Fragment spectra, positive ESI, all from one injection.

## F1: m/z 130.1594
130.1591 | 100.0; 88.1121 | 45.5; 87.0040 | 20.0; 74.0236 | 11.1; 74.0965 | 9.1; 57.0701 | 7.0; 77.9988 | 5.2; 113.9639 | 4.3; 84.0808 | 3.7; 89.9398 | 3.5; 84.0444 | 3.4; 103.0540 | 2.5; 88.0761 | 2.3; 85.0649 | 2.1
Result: Main product ions: 88.1121 C5H14N+, 74.0965 C4H12N+, 57.0701 C4H9+. Ion formula C8H20N+; adduct and structure open. Class: Organonitrogen compounds. (p = 1.00). RT = 258 s

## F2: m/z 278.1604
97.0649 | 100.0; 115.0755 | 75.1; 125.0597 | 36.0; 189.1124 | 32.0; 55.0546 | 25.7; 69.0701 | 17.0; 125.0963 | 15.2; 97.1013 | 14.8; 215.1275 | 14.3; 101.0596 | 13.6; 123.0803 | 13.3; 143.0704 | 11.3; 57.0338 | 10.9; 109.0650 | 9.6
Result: Ion formula C12H24NO6+; adduct and structure open. (p = 0.91). RT = 258 s

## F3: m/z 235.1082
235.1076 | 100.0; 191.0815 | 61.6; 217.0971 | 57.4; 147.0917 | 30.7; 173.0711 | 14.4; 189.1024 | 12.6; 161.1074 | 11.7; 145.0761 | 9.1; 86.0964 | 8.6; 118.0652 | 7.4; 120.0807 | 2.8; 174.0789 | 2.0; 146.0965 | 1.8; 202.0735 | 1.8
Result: Ion formula C12H15N2O3+; adduct and structure open. Class: Diazanaphthalenes. (p = 1.00). RT = 257 s

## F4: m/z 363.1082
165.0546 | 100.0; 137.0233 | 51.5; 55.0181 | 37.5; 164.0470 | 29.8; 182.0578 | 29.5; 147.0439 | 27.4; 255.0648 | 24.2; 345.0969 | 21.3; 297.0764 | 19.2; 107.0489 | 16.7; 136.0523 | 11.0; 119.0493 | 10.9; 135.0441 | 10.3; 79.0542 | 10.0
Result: Ion C18H19O8+, likely [M+H]+ of C18H18O8; structure open. (p = 0.88). RT = 254 s

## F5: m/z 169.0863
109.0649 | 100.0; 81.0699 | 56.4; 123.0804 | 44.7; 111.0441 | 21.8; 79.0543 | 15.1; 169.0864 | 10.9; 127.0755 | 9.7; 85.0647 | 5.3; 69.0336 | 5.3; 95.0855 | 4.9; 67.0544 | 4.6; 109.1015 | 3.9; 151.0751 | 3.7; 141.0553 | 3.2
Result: Ion formula C9H13O3+; adduct and structure open. (p = 1.00). RT = 256 s

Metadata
Organism: Mus musculus
Acquired on: Q Exactive
Dataset: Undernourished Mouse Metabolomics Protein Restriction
